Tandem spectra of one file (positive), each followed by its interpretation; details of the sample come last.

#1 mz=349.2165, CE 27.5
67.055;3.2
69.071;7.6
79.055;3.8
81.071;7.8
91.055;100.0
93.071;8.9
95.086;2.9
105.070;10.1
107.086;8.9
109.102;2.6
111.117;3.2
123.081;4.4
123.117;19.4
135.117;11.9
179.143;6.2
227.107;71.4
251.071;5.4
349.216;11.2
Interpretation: The ion is C24H29O2+. Class: Stilbenes.
Fragment ions: m/z 349.216 precursor; m/z 227.107 C15H15O2+; m/z 179.143 C12H19O+; m/z 135.117 C10H15+; m/z 123.117 C9H15+; m/z 123.081 C8H11O+; m/z 107.086 C8H11+; m/z 105.070 C8H9+; m/z 93.071 C7H9+; m/z 91.055 C7H7+; m/z 81.071 C6H9+; m/z 69.071 C5H9+

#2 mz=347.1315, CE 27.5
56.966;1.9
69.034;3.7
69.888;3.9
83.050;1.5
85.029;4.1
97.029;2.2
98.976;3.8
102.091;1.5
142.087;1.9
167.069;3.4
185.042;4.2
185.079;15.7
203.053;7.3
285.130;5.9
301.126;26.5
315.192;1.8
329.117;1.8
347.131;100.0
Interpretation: Ion C13H24NaO9+, likely [M+Na]+ of C13H24O9; structure open.
Fragment ions: m/z 347.131 precursor; m/z 301.126 C12H22NaO7+; m/z 285.130 C12H22NaO6+; m/z 203.053 C6H12NaO6+; m/z 185.079 C7H14NaO4+; m/z 185.042 C6H10NaO5+; m/z 167.069 C7H12NaO3+; m/z 97.029 C5H5O2+; m/z 85.029 C4H5O2+; m/z 83.050 C5H7O+; m/z 69.034 C4H5O+

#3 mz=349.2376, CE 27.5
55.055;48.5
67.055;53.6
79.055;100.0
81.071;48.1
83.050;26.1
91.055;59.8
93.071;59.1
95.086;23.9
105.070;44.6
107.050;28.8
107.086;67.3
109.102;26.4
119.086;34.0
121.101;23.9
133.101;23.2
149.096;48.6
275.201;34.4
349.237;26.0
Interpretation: The ion is C21H33O4+.
Fragment ions: m/z 349.237 precursor; m/z 275.201 C18H27O2+; m/z 149.096 C10H13O+; m/z 133.101 C10H13+; m/z 121.101 C9H13+; m/z 119.086 C9H11+; m/z 109.102 C8H13+; m/z 107.086 C8H11+; m/z 107.050 C7H7O+; m/z 105.070 C8H9+; m/z 95.086 C7H11+; m/z 93.071 C7H9+; m/z 91.055 C7H7+; m/z 83.050 C5H7O+; m/z 81.071 C6H9+; m/z 79.055 C6H7+; m/z 67.055 C5H7+; m/z 55.055 C4H7+
Structure candidates for C21H34O5 [M+H-H2O]+, most likely first: 0.38 CCC=CCC1C(=O)C=CC1CCCCCCCC(=O)OCC(O)CO; 0.62 none of these

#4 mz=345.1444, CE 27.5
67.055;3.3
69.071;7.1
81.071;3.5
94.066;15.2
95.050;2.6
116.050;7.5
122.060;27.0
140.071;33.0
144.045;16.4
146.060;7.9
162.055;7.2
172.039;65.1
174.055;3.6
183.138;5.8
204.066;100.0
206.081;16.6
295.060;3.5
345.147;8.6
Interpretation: C18H21N2O5+ fits the precursor and fragments; [M+H]+ of C18H20N2O5. Structure not assigned.
Fragment ions: m/z 345.147 precursor; m/z 206.081 C11H12NO3+; m/z 204.066 C11H10NO3+; m/z 172.039 C10H6NO2+; m/z 162.055 C9H8NO2+; m/z 146.060 C9H8NO+; m/z 144.045 C9H6NO+; m/z 140.071 C7H10NO2+; m/z 122.060 C7H8NO+; m/z 116.050 C8H6N+; m/z 94.066 C6H8N+; m/z 69.071 C5H9+

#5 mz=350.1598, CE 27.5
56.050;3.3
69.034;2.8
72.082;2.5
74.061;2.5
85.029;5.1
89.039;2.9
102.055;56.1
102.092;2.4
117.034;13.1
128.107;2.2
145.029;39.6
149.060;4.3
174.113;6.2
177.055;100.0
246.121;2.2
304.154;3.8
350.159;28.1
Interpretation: Ion C18H24NO6+, likely [M+H]+ of C18H23NO6; structure open.
Fragment ions: m/z 350.159 precursor; m/z 177.055 C10H9O3+; m/z 174.113 C8H16NO3+; m/z 149.060 C9H9O2+; m/z 145.029 C9H5O2+; m/z 117.034 C8H5O+; m/z 102.055 C4H8NO2+; m/z 85.029 C4H5O2+

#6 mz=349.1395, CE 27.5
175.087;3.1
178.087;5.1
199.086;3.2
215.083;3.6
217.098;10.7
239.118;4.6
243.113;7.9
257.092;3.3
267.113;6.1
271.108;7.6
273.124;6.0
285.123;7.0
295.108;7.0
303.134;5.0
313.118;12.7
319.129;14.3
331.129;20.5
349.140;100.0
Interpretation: Ion C17H21N2O6+, likely [M+H]+ of C17H20N2O6; structure open.
Fragment ions: m/z 349.140 precursor; m/z 331.129 C17H19N2O5+; m/z 319.129 C16H19N2O5+; m/z 313.118 C17H17N2O4+; m/z 303.134 C16H19N2O4+; m/z 295.108 C17H15N2O3+; m/z 285.123 C16H17N2O3+; m/z 273.124 C15H17N2O3+; m/z 271.108 C15H15N2O3+; m/z 267.113 C16H15N2O2+; m/z 257.092 C14H13N2O3+; m/z 243.113 C14H15N2O2+; m/z 239.118 C15H15N2O+; m/z 217.098 C12H13N2O2+; m/z 215.083 C12H11N2O2+; m/z 199.086 C12H11N2O+; m/z 178.087 C10H12NO2+; m/z 175.087 C10H11N2O+

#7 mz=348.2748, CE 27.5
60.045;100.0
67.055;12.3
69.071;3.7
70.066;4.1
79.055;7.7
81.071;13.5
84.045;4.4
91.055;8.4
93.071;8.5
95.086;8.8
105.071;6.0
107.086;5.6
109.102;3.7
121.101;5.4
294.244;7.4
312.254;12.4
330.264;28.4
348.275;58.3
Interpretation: Ion C18H38NO5+, likely [M+H]+ of C18H37NO5; structure open.
Fragment ions: m/z 348.275 precursor; m/z 330.264 C18H36NO4+; m/z 312.254 C18H34NO3+; m/z 294.244 C18H32NO2+; m/z 121.101 C9H13+; m/z 107.086 C8H11+; m/z 105.071 C8H9+; m/z 95.086 C7H11+; m/z 93.071 C7H9+; m/z 91.055 C7H7+; m/z 84.045 C4H6NO+; m/z 81.071 C6H9+; m/z 79.055 C6H7+; m/z 70.066 C4H8N+; m/z 67.055 C5H7+; m/z 60.045 C2H6NO+

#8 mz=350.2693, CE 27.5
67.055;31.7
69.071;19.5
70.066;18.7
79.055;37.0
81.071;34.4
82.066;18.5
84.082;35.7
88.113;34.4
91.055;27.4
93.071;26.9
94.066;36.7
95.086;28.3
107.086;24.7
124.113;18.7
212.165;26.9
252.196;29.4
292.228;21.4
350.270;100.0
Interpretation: The ion is C21H36NO3+.
Fragment ions: m/z 350.270 precursor; m/z 292.228 C18H30NO2+; m/z 252.196 C15H26NO2+; m/z 212.165 C12H22NO2+; m/z 124.113 C8H14N+; m/z 107.086 C8H11+; m/z 95.086 C7H11+; m/z 94.066 C6H8N+; m/z 93.071 C7H9+; m/z 91.055 C7H7+; m/z 88.113 C5H14N+; m/z 84.082 C5H10N+; m/z 82.066 C5H8N+; m/z 81.071 C6H9+; m/z 79.055 C6H7+; m/z 70.066 C4H8N+; m/z 69.071 C5H9+; m/z 67.055 C5H7+

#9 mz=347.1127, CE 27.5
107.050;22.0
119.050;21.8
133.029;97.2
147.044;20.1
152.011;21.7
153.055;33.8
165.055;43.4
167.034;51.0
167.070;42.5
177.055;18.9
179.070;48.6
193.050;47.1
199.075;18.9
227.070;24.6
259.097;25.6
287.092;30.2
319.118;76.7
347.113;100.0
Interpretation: Ion C18H19O7+, likely [M+H]+ of C18H18O7; structure open.
Fragment ions: m/z 347.113 precursor; m/z 319.118 C17H19O6+; m/z 287.092 C16H15O5+; m/z 259.097 C15H15O4+; m/z 227.070 C14H11O3+; m/z 199.075 C13H11O2+; m/z 193.050 C10H9O4+; m/z 179.070 C10H11O3+; m/z 177.055 C10H9O3+; m/z 167.070 C9H11O3+; m/z 167.034 C8H7O4+; m/z 165.055 C9H9O3+; m/z 153.055 C8H9O3+; m/z 152.011 C7H4O4+•; m/z 147.044 C9H7O2+; m/z 133.029 C8H5O2+; m/z 119.050 C8H7O+; m/z 107.050 C7H7O+
Structure candidates for C18H18O7 [M+H]+, most likely first: 0.10 COc1cc2c(cc1O)OCC(c1ccc(OC)c(O)c1OC)C2=O; 0.06 2,8-Dihydroxy-3,9,10-trimethoxypterocarpan, COc1cc2c(cc1O)C1Oc3c(cc(O)c(OC)c3OC)C1CO2; 0.04 COc1cc(C2COc3cc(O)cc(OC)c3C2=O)cc(O)c1OC; 0.04 COc1cc2c(cc1O)OCC(c1cc(O)c(OC)c(OC)c1)C2=O (in silico); 0.76 none of these

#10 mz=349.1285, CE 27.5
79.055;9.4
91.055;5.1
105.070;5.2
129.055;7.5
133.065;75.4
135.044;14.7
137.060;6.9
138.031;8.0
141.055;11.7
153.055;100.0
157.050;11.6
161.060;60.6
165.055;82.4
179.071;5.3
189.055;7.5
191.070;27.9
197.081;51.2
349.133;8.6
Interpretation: The ion is C18H21O7+.
Fragment ions: m/z 349.133 precursor; m/z 197.081 C10H13O4+; m/z 191.070 C11H11O3+; m/z 189.055 C11H9O3+; m/z 179.071 C10H11O3+; m/z 165.055 C9H9O3+; m/z 161.060 C10H9O2+; m/z 157.050 C7H9O4+; m/z 153.055 C8H9O3+; m/z 141.055 C7H9O3+; m/z 137.060 C8H9O2+; m/z 135.044 C8H7O2+; m/z 133.065 C9H9O+; m/z 129.055 C6H9O3+; m/z 105.070 C8H9+; m/z 91.055 C7H7+; m/z 79.055 C6H7+

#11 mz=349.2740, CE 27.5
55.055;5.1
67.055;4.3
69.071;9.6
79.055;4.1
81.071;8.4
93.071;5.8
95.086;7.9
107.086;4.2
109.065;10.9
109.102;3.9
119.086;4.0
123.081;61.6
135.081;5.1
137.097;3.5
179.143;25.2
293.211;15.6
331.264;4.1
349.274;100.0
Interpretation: Ion C22H37O3+, likely [M+H]+ of C22H36O3; structure open.
Fragment ions: m/z 349.274 precursor; m/z 331.264 C22H35O2+; m/z 293.211 C18H29O3+; m/z 179.143 C12H19O+; m/z 137.097 C9H13O+; m/z 135.081 C9H11O+; m/z 123.081 C8H11O+; m/z 119.086 C9H11+; m/z 109.102 C8H13+; m/z 109.065 C7H9O+; m/z 107.086 C8H11+; m/z 95.086 C7H11+; m/z 93.071 C7H9+; m/z 81.071 C6H9+; m/z 79.055 C6H7+; m/z 69.071 C5H9+; m/z 67.055 C5H7+; m/z 55.055 C4H7+
Structure candidates for C22H36O3 [M+H]+, most likely first: 0.41 CCCC=Cc1oc(CCCCCCCCCCC(=O)O)c(C)c1C; 0.59 none of these

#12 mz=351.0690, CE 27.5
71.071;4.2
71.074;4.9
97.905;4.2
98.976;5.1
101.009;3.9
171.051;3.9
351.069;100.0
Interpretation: Not annotated.

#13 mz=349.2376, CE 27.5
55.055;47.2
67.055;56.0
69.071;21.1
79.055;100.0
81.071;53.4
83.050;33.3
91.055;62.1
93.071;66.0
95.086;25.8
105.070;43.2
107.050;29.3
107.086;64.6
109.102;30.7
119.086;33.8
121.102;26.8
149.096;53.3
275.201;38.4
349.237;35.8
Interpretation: The ion is C21H33O4+.
Fragment ions: m/z 349.237 precursor; m/z 275.201 C18H27O2+; m/z 149.096 C10H13O+; m/z 121.102 C9H13+; m/z 119.086 C9H11+; m/z 109.102 C8H13+; m/z 107.086 C8H11+; m/z 107.050 C7H7O+; m/z 105.070 C8H9+; m/z 95.086 C7H11+; m/z 93.071 C7H9+; m/z 91.055 C7H7+; m/z 83.050 C5H7O+; m/z 81.071 C6H9+; m/z 79.055 C6H7+; m/z 69.071 C5H9+; m/z 67.055 C5H7+; m/z 55.055 C4H7+
Structure candidates for C21H34O5 [M+H-H2O]+, most likely first: 0.38 CCC=CCC1C(=O)C=CC1CCCCCCCC(=O)OCC(O)CO; 0.62 none of these

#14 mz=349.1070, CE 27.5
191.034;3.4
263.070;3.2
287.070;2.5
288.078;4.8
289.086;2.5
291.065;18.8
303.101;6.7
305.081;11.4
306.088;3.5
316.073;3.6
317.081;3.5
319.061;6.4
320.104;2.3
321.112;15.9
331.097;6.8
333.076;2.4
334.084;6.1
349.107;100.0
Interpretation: Ion C21H17O5+, likely [M+H]+ of C21H16O5; structure open.
Fragment ions: m/z 349.107 precursor; m/z 334.084 C20H14O5+•; m/z 333.076 C20H13O5+; m/z 331.097 C21H15O4+; m/z 321.112 C20H17O4+; m/z 320.104 C20H16O4+•; m/z 319.061 C19H11O5+; m/z 317.081 C20H13O4+; m/z 316.073 C20H12O4+•; m/z 306.088 C19H14O4+•; m/z 305.081 C19H13O4+; m/z 303.101 C20H15O3+; m/z 291.065 C18H11O4+; m/z 289.086 C19H13O3+; m/z 288.078 C19H12O3+•; m/z 287.070 C19H11O3+; m/z 263.070 C17H11O3+; m/z 191.034 C10H7O4+

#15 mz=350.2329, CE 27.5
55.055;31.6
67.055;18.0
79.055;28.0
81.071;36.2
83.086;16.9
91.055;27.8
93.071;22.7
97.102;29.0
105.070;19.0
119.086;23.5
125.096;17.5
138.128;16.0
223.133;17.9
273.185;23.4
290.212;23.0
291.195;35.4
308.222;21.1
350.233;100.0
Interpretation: The ion is C20H32NO4+.
Fragment ions: m/z 350.233 precursor; m/z 308.222 C18H30NO3+; m/z 291.195 C18H27O3+; m/z 290.212 C18H28NO2+; m/z 273.185 C18H25O2+; m/z 223.133 C13H19O3+; m/z 138.128 C9H16N+; m/z 125.096 C8H13O+; m/z 119.086 C9H11+; m/z 105.070 C8H9+; m/z 97.102 C7H13+; m/z 93.071 C7H9+; m/z 91.055 C7H7+; m/z 83.086 C6H11+; m/z 81.071 C6H9+; m/z 79.055 C6H7+; m/z 67.055 C5H7+; m/z 55.055 C4H7+

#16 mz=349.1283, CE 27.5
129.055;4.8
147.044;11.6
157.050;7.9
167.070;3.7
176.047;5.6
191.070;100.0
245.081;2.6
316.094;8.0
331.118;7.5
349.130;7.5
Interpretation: Ion C18H21O7+, likely [M+H]+ of C18H20O7; structure open.
Fragment ions: m/z 349.130 precursor; m/z 331.118 C18H19O6+; m/z 191.070 C11H11O3+; m/z 157.050 C7H9O4+; m/z 147.044 C9H7O2+; m/z 129.055 C6H9O3+

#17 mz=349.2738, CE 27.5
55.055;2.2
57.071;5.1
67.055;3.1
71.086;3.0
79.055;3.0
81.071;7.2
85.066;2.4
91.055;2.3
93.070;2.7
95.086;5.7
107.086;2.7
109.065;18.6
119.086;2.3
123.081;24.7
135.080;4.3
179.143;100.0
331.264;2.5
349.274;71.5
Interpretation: The ion is C22H37O3+. Class: Fatty Acyls.
Fragment ions: m/z 349.274 precursor; m/z 179.143 C12H19O+; m/z 135.080 C9H11O+; m/z 123.081 C8H11O+; m/z 109.065 C7H9O+; m/z 95.086 C7H11+; m/z 81.071 C6H9+; m/z 57.071 C4H9+

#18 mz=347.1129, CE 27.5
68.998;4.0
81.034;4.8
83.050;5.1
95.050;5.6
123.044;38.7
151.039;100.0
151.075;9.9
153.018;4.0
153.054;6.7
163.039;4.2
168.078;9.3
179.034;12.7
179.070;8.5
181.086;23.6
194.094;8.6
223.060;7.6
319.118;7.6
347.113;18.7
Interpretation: Ion C18H19O7+, likely [M+H]+ of C18H18O7; structure open.
Fragment ions: m/z 347.113 precursor; m/z 319.118 C17H19O6+; m/z 223.060 C11H11O5+; m/z 181.086 C10H13O3+; m/z 179.070 C10H11O3+; m/z 179.034 C9H7O4+; m/z 163.039 C9H7O3+; m/z 153.054 C8H9O3+; m/z 153.018 C7H5O4+; m/z 151.075 C9H11O2+; m/z 151.039 C8H7O3+; m/z 123.044 C7H7O2+; m/z 95.050 C6H7O+; m/z 83.050 C5H7O+; m/z 81.034 C5H5O+; m/z 68.998 C3HO2+
Structure candidates for C18H18O7 [M+H]+, most likely first: 0.28 COc1cc(OC)c(C2COc3cc(O)cc(O)c3C2=O)cc1OC; 0.04 COc1cc(OC)c(C2Cc3c(O)cc(O)cc3OC2=O)cc1OC; 0.68 none of these

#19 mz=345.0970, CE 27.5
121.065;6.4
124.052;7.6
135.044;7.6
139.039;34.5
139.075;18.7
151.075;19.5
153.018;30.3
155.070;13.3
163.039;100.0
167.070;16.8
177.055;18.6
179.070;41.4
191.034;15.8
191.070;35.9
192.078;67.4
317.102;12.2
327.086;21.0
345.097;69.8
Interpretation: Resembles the [M+H]+ spectrum of Mundoserone (COc1ccc2c(c1)OC1COc3cc(OC)c(OC)cc3C1C2=O, m/z 343.1176); the precursor differs by +O -CH2. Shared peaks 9, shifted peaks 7. Formula C18H16O7, [M+H]+. The formula is firmer than the structure.
Fragment ions: m/z 345.097 precursor; m/z 317.102 C17H17O6+; m/z 192.078 C11H12O3+•; m/z 191.070 C11H11O3+; m/z 191.034 C10H7O4+; m/z 179.070 C10H11O3+; m/z 177.055 C10H9O3+; m/z 167.070 C9H11O3+; m/z 163.039 C9H7O3+; m/z 153.018 C7H5O4+; m/z 139.075 C8H11O2+; m/z 139.039 C7H7O3+; m/z 121.065 C8H9O+

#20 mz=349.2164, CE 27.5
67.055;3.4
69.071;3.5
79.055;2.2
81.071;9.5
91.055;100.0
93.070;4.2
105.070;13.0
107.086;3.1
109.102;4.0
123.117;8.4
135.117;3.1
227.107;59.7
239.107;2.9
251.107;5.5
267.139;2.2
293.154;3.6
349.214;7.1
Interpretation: The ion is C24H29O2+.
Fragment ions: m/z 349.214 precursor; m/z 251.107 C17H15O2+; m/z 227.107 C15H15O2+; m/z 123.117 C9H15+; m/z 109.102 C8H13+; m/z 105.070 C8H9+; m/z 93.070 C7H9+; m/z 91.055 C7H7+; m/z 81.071 C6H9+

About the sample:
Source given for the study: Amorpha fruticosa
Mass spectrometer: Q Exactive
Title: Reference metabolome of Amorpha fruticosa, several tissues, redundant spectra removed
